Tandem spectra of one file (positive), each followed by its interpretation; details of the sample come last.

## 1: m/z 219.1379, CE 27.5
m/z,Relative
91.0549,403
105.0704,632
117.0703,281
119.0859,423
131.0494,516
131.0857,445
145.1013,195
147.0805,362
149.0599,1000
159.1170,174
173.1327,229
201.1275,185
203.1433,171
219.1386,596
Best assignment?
The ion is C14H19O2+.
Assigned peaks: 219.1386: C14H19O2+ (precursor) | 201.1275: C14H17O+ loss of H2O | 173.1327: C13H17+ loss of CH2O2 | 159.1170: C12H15+ loss of C2H4O2 | 149.0599: C9H9O2+ loss of C5H10 | 147.0805: C10H11O+ loss of C4H8O | 145.1013: C11H13+ loss of C3H6O2 | 131.0857: C10H11+ loss of C4H8O2 | 131.0494: C9H7O+ loss of C5H12O | 119.0859: C9H11+ | 117.0703: C9H9+ | 105.0704: C8H9+ | 91.0549: C7H7+

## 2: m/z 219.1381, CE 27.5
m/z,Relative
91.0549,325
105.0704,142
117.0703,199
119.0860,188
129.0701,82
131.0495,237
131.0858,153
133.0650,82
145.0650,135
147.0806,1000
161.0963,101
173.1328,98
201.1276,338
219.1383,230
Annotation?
The ion is C14H19O2+.
Assigned peaks: 219.1383: C14H19O2+ (precursor) | 201.1276: C14H17O+ loss of H2O | 173.1328: C13H17+ loss of CH2O2 | 161.0963: C11H13O+ loss of C3H6O | 147.0806: C10H11O+ loss of C4H8O | 145.0650: C10H9O+ loss of C4H10O | 133.0650: C9H9O+ loss of C5H10O | 131.0858: C10H11+ loss of C4H8O2 | 131.0495: C9H7O+ loss of C5H12O | 129.0701: C10H9+ loss of C4H10O2 | 119.0860: C9H11+ | 117.0703: C9H9+ | 105.0704: C8H9+ | 91.0549: C7H7+

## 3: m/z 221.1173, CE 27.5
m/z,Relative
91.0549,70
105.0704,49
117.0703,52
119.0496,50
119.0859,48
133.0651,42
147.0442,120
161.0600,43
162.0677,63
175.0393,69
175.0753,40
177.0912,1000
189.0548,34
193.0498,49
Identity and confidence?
The ion is C13H17O3+.
Chance of each structure: COc1cc(CCC=O)cc2c1OC(C)C2 as [M+H]+, p=17% | 2-methoxy-6-(oxiran-2-ylmethyl)-4-prop-2-enylphenol, C=CCc1cc(CC2CO2)c(O)c(OC)c1 as [M+H]+, p=6% | 3-(2-hydroxy-3-methoxy-5-prop-2-enylphenyl)propane-1,2-diol, C=CCc1cc(CC(O)CO)c(O)c(OC)c1 as [M+H-H2O]+, p=5% | not listed, p=72%
Assigned peaks: 177.0912: C11H13O2+ loss of C2H4O | 175.0753: C11H11O2+ loss of C2H6O | 161.0600: C10H9O2+ loss of C3H8O | 147.0442: C9H7O2+ loss of C4H10O | 133.0651: C9H9O+ loss of C4H8O2 | 119.0859: C9H11+ | 119.0496: C8H7O+ | 117.0703: C9H9+ | 105.0704: C8H9+ | 91.0549: C7H7+

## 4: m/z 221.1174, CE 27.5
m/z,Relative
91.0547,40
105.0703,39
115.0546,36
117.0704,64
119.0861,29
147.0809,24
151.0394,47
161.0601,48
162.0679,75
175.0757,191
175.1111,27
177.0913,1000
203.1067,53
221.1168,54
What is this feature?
The ion is C13H17O3+.
Assigned peaks: 221.1168: C13H17O3+ (precursor) | 203.1067: C13H15O2+ loss of H2O | 177.0913: C11H13O2+ loss of C2H4O | 175.0757: C11H11O2+ loss of C2H6O | 161.0601: C10H9O2+ loss of C3H8O | 151.0394: C8H7O3+ loss of C5H10 | 117.0704: C9H9+ | 91.0547: C7H7+

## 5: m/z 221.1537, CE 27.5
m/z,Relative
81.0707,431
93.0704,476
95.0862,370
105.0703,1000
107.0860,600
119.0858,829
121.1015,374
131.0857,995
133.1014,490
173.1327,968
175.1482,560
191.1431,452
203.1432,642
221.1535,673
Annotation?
The ion is C14H21O2+.
Assigned peaks: 221.1535: C14H21O2+ (precursor) | 203.1432: C14H19O+ loss of H2O | 191.1431: C13H19O+ loss of CH2O | 175.1482: C13H19+ loss of CH2O2 | 173.1327: C13H17+ loss of CH4O2 | 133.1014: C10H13+ loss of C4H8O2 | 131.0857: C10H11+ loss of C4H10O2 | 121.1015: C9H13+ | 119.0858: C9H11+ | 107.0860: C8H11+ | 105.0703: C8H9+ | 95.0862: C7H11+ | 93.0704: C7H9+ | 81.0707: C6H9+

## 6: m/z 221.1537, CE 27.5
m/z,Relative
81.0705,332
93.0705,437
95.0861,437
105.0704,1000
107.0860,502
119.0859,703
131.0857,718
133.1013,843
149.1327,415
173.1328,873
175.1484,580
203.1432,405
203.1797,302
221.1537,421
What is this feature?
The ion is C14H21O2+.
Assigned peaks: 221.1537: C14H21O2+ (precursor) | 203.1432: C14H19O+ loss of H2O | 175.1484: C13H19+ loss of CH2O2 | 173.1328: C13H17+ loss of CH4O2 | 149.1327: C11H17+ loss of C3H4O2 | 133.1013: C10H13+ loss of C4H8O2 | 131.0857: C10H11+ loss of C4H10O2 | 119.0859: C9H11+ | 107.0860: C8H11+ | 105.0704: C8H9+ | 95.0861: C7H11+ | 93.0705: C7H9+ | 81.0705: C6H9+

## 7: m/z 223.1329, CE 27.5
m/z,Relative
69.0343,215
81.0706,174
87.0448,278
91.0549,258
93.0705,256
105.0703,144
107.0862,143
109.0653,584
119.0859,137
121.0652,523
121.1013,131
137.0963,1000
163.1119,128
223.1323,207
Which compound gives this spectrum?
C13H19O3+; most likely C13H18O3 as [M+H]+. No structure assigned.
Assigned peaks: 223.1323: C13H19O3+ (precursor) | 163.1119: C11H15O+ loss of C2H4O2 | 137.0963: C9H13O+ loss of C4H6O2 | 121.1013: C9H13+ | 121.0652: C8H9O+ | 119.0859: C9H11+ | 109.0653: C7H9O+ | 107.0862: C8H11+ | 105.0703: C8H9+ | 93.0705: C7H9+ | 91.0549: C7H7+ | 87.0448: C4H7O2+ | 81.0706: C6H9+ | 69.0343: C4H5O+

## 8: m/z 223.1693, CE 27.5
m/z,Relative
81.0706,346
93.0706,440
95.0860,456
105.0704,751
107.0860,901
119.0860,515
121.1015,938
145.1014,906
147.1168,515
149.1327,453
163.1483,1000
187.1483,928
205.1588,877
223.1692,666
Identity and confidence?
C14H23O2+; most likely C14H22O2 as [M+H]+. No structure assigned.
Assigned peaks: 223.1692: C14H23O2+ (precursor) | 205.1588: C14H21O+ loss of H2O | 187.1483: C14H19+ loss of 2 H2O | 163.1483: C12H19+ loss of C2H4O2 | 149.1327: C11H17+ loss of C3H6O2 | 147.1168: C11H15+ loss of C3H8O2 | 145.1014: C11H13+ loss of C3H10O2 | 121.1015: C9H13+ | 119.0860: C9H11+ | 107.0860: C8H11+ | 105.0704: C8H9+ | 95.0860: C7H11+ | 93.0706: C7H9+ | 81.0706: C6H9+

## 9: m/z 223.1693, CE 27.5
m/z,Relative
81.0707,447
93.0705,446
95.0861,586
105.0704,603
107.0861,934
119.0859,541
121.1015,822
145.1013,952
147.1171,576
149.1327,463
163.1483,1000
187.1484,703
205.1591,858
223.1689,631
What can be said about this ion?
The ion is C14H23O2+.
Assigned peaks: 223.1689: C14H23O2+ (precursor) | 205.1591: C14H21O+ loss of H2O | 187.1484: C14H19+ loss of 2 H2O | 163.1483: C12H19+ loss of C2H4O2 | 149.1327: C11H17+ loss of C3H6O2 | 147.1171: C11H15+ loss of C3H8O2 | 145.1013: C11H13+ loss of C3H10O2 | 121.1015: C9H13+ | 119.0859: C9H11+ | 107.0861: C8H11+ | 105.0704: C8H9+ | 95.0861: C7H11+ | 93.0705: C7H9+ | 81.0707: C6H9+

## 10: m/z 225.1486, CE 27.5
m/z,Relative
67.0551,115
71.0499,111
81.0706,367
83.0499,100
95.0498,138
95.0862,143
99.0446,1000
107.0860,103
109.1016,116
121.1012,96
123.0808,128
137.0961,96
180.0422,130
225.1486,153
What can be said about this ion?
The ion is C13H21O3+.
Assigned peaks: 225.1486: C13H21O3+ (precursor) | 137.0961: C9H13O+ loss of C4H8O2 | 123.0808: C8H11O+ | 121.1012: C9H13+ | 109.1016: C8H13+ | 107.0860: C8H11+ | 99.0446: C5H7O2+ | 95.0862: C7H11+ | 95.0498: C6H7O+ | 83.0499: C5H7O+ | 81.0706: C6H9+ | 71.0499: C4H7O+ | 67.0551: C5H7+

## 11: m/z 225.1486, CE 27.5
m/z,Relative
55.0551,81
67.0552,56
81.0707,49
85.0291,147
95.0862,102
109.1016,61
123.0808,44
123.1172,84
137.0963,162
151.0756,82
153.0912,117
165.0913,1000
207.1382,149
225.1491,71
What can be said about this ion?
The ion is C13H21O3+.
Assigned peaks: 225.1491: C13H21O3+ (precursor) | 207.1382: C13H19O2+ loss of H2O | 165.0913: C10H13O2+ loss of C3H8O | 153.0912: C9H13O2+ loss of C4H8O | 151.0756: C9H11O2+ loss of C4H10O | 137.0963: C9H13O+ loss of C4H8O2 | 123.1172: C9H15+ | 123.0808: C8H11O+ | 109.1016: C8H13+ | 95.0862: C7H11+ | 85.0291: C4H5O2+ | 81.0707: C6H9+ | 67.0552: C5H7+ | 55.0551: C4H7+

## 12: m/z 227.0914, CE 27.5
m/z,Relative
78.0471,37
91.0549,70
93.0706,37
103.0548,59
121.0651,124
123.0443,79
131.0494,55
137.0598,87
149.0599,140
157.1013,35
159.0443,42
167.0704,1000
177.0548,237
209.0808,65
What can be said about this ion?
C11H15O5+; most likely C11H14O5 as [M+H]+. No structure assigned.
Assigned peaks: 209.0808: C11H13O4+ loss of H2O | 177.0548: C10H9O3+ loss of CH6O2 | 167.0704: C9H11O3+ loss of C2H4O2 | 159.0443: C10H7O2+ loss of CH8O3 | 149.0599: C9H9O2+ loss of C2H6O3 | 137.0598: C8H9O2+ loss of C3H6O3 | 131.0494: C9H7O+ loss of C2H8O4 | 123.0443: C7H7O2+ | 121.0651: C8H9O+ | 103.0548: C8H7+ | 91.0549: C7H7+

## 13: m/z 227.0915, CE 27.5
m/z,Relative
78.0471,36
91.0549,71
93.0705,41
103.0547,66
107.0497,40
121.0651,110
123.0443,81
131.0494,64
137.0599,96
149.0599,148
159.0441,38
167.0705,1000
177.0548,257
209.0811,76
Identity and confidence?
C11H15O5+; most likely C11H14O5 as [M+H]+. No structure assigned.
Assigned peaks: 209.0811: C11H13O4+ loss of H2O | 177.0548: C10H9O3+ loss of CH6O2 | 167.0705: C9H11O3+ loss of C2H4O2 | 149.0599: C9H9O2+ loss of C2H6O3 | 137.0599: C8H9O2+ loss of C3H6O3 | 131.0494: C9H7O+ loss of C2H8O4 | 123.0443: C7H7O2+ | 121.0651: C8H9O+ | 107.0497: C7H7O+ | 103.0547: C8H7+ | 93.0705: C7H9+ | 91.0549: C7H7+

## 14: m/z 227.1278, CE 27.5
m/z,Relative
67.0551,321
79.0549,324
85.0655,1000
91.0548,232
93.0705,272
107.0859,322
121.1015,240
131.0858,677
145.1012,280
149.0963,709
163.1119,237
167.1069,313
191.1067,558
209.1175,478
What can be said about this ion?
Tentative: 12-hydroxyjasmonic acid (C12H18O4, [M+H]+), C1(=O)CCC(CC(=O)O)C1CC=CCCO, or a close isomer. Belongs to Fatty Acyls.
Assigned peaks: 209.1175: C12H17O3+ loss of H2O | 191.1067: C12H15O2+ loss of 2 H2O | 167.1069: C10H15O2+ loss of C2H4O2 | 163.1119: C11H15O+ loss of CH2O2 + H2O | 149.0963: C10H13O+ loss of C2H6O3 | 145.1012: C11H13+ loss of CH6O4 | 131.0858: C10H11+ loss of C2H8O4 | 121.1015: C9H13+ | 107.0859: C8H11+ | 93.0705: C7H9+ | 91.0548: C7H7+ | 85.0655: C5H9O+ | 79.0549: C6H7+

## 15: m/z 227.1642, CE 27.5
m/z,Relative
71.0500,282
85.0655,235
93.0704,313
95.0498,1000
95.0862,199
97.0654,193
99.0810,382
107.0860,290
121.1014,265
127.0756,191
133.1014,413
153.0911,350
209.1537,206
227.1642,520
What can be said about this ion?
C13H23O3+; most likely C13H22O3 as [M+H]+. No structure assigned.
Assigned peaks: 227.1642: C13H23O3+ (precursor) | 209.1537: C13H21O2+ loss of H2O | 153.0911: C9H13O2+ loss of C4H10O | 133.1014: C10H13+ loss of C3H10O3 | 127.0756: C7H11O2+ | 121.1014: C9H13+ | 107.0860: C8H11+ | 99.0810: C6H11O+ | 97.0654: C6H9O+ | 95.0862: C7H11+ | 95.0498: C6H7O+ | 93.0704: C7H9+ | 85.0655: C5H9O+ | 71.0500: C4H7O+

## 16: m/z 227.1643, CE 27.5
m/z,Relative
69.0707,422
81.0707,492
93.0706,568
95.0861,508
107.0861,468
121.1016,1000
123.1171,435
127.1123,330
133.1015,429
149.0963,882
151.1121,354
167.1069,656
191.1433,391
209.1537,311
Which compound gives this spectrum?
C13H23O3+; most likely C13H22O3 as [M+H]+. No structure assigned.
Assigned peaks: 209.1537: C13H21O2+ loss of H2O | 191.1433: C13H19O+ loss of 2 H2O | 167.1069: C10H15O2+ loss of C3H8O | 151.1121: C10H15O+ loss of C3H8O2 | 149.0963: C10H13O+ loss of C3H10O2 | 133.1015: C10H13+ loss of C3H10O3 | 127.1123: C8H15O+ | 123.1171: C9H15+ | 121.1016: C9H13+ | 107.0861: C8H11+ | 95.0861: C7H11+ | 93.0706: C7H9+ | 81.0707: C6H9+ | 69.0707: C5H9+

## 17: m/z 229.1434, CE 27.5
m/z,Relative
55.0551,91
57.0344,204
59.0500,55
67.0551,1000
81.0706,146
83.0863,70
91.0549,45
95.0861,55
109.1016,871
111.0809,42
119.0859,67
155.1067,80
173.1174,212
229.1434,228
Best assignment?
C12H21O4+; most likely C12H20O4 as [M+H]+. No structure assigned.
Assigned peaks: 229.1434: C12H21O4+ (precursor) | 173.1174: C9H17O3+ loss of C3H4O | 155.1067: C9H15O2+ loss of C3H6O2 | 119.0859: C9H11+ | 111.0809: C7H11O+ | 109.1016: C8H13+ | 95.0861: C7H11+ | 91.0549: C7H7+ | 83.0863: C6H11+ | 81.0706: C6H9+ | 67.0551: C5H7+ | 59.0500: C3H7O+ | 57.0344: C3H5O+ | 55.0551: C4H7+

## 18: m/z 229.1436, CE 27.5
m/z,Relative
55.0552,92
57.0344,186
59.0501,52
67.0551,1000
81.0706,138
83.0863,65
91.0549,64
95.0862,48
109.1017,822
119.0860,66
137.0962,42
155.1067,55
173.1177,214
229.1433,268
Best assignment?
C12H21O4+; most likely C12H20O4 as [M+H]+. No structure assigned.
Assigned peaks: 229.1433: C12H21O4+ (precursor) | 173.1177: C9H17O3+ loss of C3H4O | 155.1067: C9H15O2+ loss of C3H6O2 | 137.0962: C9H13O+ loss of C3H8O3 | 119.0860: C9H11+ | 109.1017: C8H13+ | 95.0862: C7H11+ | 91.0549: C7H7+ | 83.0863: C6H11+ | 81.0706: C6H9+ | 67.0551: C5H7+ | 59.0501: C3H7O+ | 57.0344: C3H5O+ | 55.0552: C4H7+

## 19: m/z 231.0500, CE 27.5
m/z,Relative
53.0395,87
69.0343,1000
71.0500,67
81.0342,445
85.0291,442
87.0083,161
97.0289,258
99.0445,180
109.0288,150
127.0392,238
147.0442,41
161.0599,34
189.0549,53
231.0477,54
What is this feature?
The ion is C9H11O7+.
Chance of each structure: O=C(O)CC(=O)OCC1OC(O)C(O)C(O)C1O as [M+H-2H2O]+, p=44% | O=C1CC(=O)OC2C(O)C(O)OC(CO1)C2O as [M+H-H2O]+, p=5% | not listed, p=51%
Assigned peaks: 231.0477: C9H11O7+ (precursor) | 127.0392: C6H7O3+ | 109.0288: C6H5O2+ | 99.0445: C5H7O2+ | 97.0289: C5H5O2+ | 87.0083: C3H3O3+ | 85.0291: C4H5O2+ | 81.0342: C5H5O+ | 71.0500: C4H7O+ | 69.0343: C4H5O+ | 53.0395: C4H5+

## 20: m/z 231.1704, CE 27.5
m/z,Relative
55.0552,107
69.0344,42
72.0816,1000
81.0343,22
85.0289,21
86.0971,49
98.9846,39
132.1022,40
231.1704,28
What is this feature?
C11H23N2O3+; most likely C11H22N2O3 as [M+H]+. No structure assigned. Class: Carboxylic acids and derivatives.
Chance of each structure for C11H22N2O3 [M+H]+: Valylleucine, CC(C)CC(NC(=O)C(N)C(C)C)C(=O)O, p=8% | ValylIsoleucine, CCC(C)C(NC(=O)C(N)C(C)C)C(=O)O, p=5% | not listed, p=87%
Assigned peaks: 231.1704: C11H23N2O3+ (precursor) | 132.1022: C6H14NO2+ loss of C5H9NO | 86.0971: C5H12N+ | 72.0816: C4H10N+ | 69.0344: C4H5O+ | 55.0552: C4H7+

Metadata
Organism listed for the study: Rosa multiflora
Acquired on: Q Exactive
Data set: Reference metabolome of Rosa multiflora, several tissues, redundant spectra removed
